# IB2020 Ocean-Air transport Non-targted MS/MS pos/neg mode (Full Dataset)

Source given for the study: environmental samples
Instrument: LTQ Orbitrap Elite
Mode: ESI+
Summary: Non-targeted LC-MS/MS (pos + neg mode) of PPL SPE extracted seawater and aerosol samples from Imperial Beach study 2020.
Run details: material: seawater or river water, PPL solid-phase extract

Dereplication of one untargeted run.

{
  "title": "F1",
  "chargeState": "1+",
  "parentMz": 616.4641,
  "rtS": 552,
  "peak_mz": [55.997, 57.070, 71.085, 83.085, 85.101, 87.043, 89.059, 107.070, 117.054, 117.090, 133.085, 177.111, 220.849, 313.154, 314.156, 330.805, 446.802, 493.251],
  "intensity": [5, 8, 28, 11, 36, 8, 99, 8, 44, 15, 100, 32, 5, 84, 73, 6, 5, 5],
  "ann": ["", "C4H9+", "C5H11+", "C6H11+", "C6H13+", "C4H7O2+", "C4H9O2+", "C4H11O3+", "C5H9O3+", "C6H13O2+", "C6H13O3+", "C8H17O4+", "", "", "", "", "", ""]
}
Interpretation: Likely formula C30H62O11 ([M+NH4]+, ion C30H66NO11+).
Possible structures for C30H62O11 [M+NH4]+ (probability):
- CCCCCCCCCCOCCOCCOCCOCCOCCOCCOCCOCCOCCOCCO: 44%
- something else: 56%

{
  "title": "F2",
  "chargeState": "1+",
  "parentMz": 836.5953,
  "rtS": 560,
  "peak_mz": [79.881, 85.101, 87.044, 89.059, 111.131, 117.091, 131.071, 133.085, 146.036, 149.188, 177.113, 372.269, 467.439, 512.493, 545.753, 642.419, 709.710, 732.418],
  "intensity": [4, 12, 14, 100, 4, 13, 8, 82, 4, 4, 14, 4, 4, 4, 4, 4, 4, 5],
  "ann": ["", "C6H13+", "C4H7O2+", "C4H9O2+", "", "C6H13O2+", "C6H11O3+", "C6H13O3+", "", "", "", "", "", "", "", "", "", ""]
}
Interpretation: Likely formula C40H82O16 ([M+NH4]+, ion C40H86NO16+).

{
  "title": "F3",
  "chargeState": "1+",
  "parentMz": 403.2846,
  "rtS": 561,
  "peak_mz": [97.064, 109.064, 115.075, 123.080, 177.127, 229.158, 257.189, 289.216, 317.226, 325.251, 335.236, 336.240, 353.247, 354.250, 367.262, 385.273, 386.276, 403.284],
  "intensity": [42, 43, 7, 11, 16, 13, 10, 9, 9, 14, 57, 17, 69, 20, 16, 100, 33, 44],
  "ann": ["C6H9O+", "C7H9O+", "C6H11O2+", "C8H11O+", "C12H17O+", "C16H21O+", "C18H25O+", "C19H29O2+", "C24H29+ (loss of CH10O4)", "C23H33O+ (loss of C2H6O3)", "C24H31O+ (loss of CH8O3)", "", "C24H33O2+ (loss of CH6O2)", "", "C25H35O2+ (loss of 2 H2O)", "C25H37O3+ (loss of H2O)", "", "C25H39O4+ precursor"]
}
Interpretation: Ion formula C25H39O4+; adduct and structure open.

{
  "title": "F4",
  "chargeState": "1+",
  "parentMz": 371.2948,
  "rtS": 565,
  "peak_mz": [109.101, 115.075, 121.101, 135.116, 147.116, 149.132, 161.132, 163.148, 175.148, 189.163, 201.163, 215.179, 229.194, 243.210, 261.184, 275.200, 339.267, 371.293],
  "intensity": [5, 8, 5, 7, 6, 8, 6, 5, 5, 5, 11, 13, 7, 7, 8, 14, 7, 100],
  "ann": ["C8H13+", "C6H11O2+", "C9H13+", "C10H15+", "C11H15+", "C11H17+", "C12H17+", "C12H19+", "C13H19+", "C14H21+", "C15H21+", "C16H23+", "C17H25+", "C18H27+", "C17H25O2+", "C18H27O2+ (loss of C7H12)", "C24H35O+ (loss of CH4O)", "C25H39O2+ precursor"]
}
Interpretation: Ion formula C25H39O2+; adduct and structure open. Likely class: Steroids and steroid derivatives.

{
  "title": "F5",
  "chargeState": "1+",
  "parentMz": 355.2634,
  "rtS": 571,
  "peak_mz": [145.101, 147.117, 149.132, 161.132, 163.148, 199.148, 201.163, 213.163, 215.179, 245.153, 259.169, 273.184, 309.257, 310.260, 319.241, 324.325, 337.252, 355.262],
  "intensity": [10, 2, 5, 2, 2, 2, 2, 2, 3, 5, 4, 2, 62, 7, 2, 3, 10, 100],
  "ann": ["C11H13+", "", "C11H17+", "", "", "", "", "", "C16H23+", "C16H21O2+", "C17H23O2+ (loss of C7H12)", "", "C23H33+ (loss of CH2O2)", "", "", "", "C24H33O+ (loss of H2O)", "C24H35O2+ precursor"]
}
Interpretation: Ion formula C24H35O2+; adduct and structure open.

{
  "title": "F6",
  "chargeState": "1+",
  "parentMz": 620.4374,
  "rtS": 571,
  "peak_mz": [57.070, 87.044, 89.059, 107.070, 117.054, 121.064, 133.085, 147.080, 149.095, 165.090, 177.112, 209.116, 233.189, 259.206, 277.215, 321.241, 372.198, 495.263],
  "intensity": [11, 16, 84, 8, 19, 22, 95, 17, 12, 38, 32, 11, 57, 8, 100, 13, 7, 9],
  "ann": ["C4H9+", "C4H7O2+", "C4H9O2+", "C4H11O3+", "C5H9O3+", "C8H9O+", "C6H13O3+", "C10H11O+", "C10H13O+", "C10H13O2+", "C8H17O4+", "C12H17O3+", "C16H25O+", "", "C18H29O2+", "C20H33O3+", "", ""]
}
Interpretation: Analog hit: Nonoxynol-9 | CCCCCCCCCc1ccc(OCCOCCOCCOCCOCCOCCOCCOCCOCCO)cc1 | [M+NH4]+ | delta -14.0157 | -CH2. 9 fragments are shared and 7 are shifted. That gives C32H58O10 ([M+NH4]+). Suggests one CH2 fewer (demethylated form or lower homolog). Treat the relationship as a lead only.

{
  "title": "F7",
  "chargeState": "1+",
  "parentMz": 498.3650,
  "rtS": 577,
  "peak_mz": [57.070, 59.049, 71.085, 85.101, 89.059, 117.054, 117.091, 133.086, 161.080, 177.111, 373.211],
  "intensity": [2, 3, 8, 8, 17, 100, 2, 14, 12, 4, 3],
  "ann": ["", "", "C5H11+", "C6H13+", "C4H9O2+", "C5H9O3+", "", "C6H13O3+", "C7H13O4+", "C8H17O4+", ""]
}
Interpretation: Likely formula C24H48O9 ([M+NH4]+, ion C24H52NO9+).
Possible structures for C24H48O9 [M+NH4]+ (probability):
- CCCCCCCCCOCCOCCOCCOCCOCCOCCOCC(=O)OC (in silico): 22%
- something else: 78%

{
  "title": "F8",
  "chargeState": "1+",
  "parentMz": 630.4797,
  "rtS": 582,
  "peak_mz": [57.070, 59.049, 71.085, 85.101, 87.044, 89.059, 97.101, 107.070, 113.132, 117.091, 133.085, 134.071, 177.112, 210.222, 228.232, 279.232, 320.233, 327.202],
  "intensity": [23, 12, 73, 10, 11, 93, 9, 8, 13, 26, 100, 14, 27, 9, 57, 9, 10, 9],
  "ann": ["C4H9+", "C3H7O+", "C5H11+", "C6H13+", "C4H7O2+", "C4H9O2+", "C7H13+", "C4H11O3+", "C8H17+", "C6H13O2+", "C6H13O3+", "", "C8H17O4+", "", "C14H30NO+", "", "", ""]
}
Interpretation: Ion formula C31H68NO11+; adduct and structure open. Likely class: Organooxygen compounds.

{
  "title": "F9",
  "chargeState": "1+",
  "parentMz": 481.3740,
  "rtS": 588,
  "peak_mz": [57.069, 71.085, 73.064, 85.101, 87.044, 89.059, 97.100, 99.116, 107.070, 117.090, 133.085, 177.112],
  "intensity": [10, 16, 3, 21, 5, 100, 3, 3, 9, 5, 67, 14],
  "ann": ["C4H9+", "C5H11+", "", "C6H13+", "C4H7O2+", "C4H9O2+", "", "", "C4H11O3+", "C6H13O2+", "C6H13O3+", "C8H17O4+"]
}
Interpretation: Ion formula C25H53O8+; adduct and structure open.

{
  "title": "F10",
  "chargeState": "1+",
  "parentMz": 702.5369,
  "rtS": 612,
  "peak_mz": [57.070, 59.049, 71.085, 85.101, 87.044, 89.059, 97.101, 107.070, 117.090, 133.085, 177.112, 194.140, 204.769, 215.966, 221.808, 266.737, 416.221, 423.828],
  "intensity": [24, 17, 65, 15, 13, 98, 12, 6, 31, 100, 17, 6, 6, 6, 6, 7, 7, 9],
  "ann": ["C4H9+", "C3H7O+", "C5H11+", "C6H13+", "C4H7O2+", "C4H9O2+", "C7H13+", "C4H11O3+", "C6H13O2+", "C6H13O3+", "C8H17O4+", "", "", "", "", "", "", ""]
}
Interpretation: Likely formula C35H72O12 ([M+NH4]+, ion C35H76NO12+). Likely class: Organooxygen compounds.
Possible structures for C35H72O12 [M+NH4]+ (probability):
- CCCCCCCCCCCCCOCCOCCOCCOCCOCCOCCOCCOCCOCCOCCOCCO: 30%
- CC(C)CCCCCCCCCCOCCOCCOCCOCCOCCOCCOCCOCCOCCOCCOCCO: 8%
- something else: 62%

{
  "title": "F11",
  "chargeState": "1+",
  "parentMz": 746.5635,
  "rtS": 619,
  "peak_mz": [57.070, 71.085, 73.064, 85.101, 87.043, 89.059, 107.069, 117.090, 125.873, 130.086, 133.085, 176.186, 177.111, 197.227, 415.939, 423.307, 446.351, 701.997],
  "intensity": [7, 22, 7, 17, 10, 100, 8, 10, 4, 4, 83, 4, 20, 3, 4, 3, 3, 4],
  "ann": ["C4H9+", "C5H11+", "C4H9O+", "C6H13+", "C4H7O2+", "C4H9O2+", "C4H11O3+", "C6H13O2+", "", "", "C6H13O3+", "", "C8H17O4+", "", "", "", "", ""]
}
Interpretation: Likely formula C37H76O13 ([M+NH4]+, ion C37H80NO13+).
Possible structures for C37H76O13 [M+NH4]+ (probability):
- CCCCCCCCCCCCCOCCOCCOCCOCCOCCOCCOCCOCCOCCOCCOCCOCCO: 30%
- CC(C)CCCCCCCCCCOCCOCCOCCOCCOCCOCCOCCOCCOCCOCCOCCOCCO: 6%
- something else: 64%

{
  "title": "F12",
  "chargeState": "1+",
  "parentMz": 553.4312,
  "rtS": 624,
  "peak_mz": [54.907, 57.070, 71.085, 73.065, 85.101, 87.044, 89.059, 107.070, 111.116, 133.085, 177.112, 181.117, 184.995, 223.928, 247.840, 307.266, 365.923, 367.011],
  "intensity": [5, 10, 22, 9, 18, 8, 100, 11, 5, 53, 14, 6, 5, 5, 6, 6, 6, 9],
  "ann": ["", "C4H9+", "C5H11+", "C4H9O+", "C6H13+", "C4H7O2+", "C4H9O2+", "C4H11O3+", "C8H15+", "C6H13O3+", "C8H17O4+", "", "", "", "", "", "", ""]
}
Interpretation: Likely formula C29H60O9 ([M+H]+, ion C29H61O9+).
Possible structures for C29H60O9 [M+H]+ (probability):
- CCCCCCCCCCCCCOCCOCCOCCOCCOCCOCCOCCOCCO: 27%
- CCCCCCC(C)CCCCCOCCOCCOCCOCCOCCOCCOCCOCCO (in silico): 3%
- something else: 70%
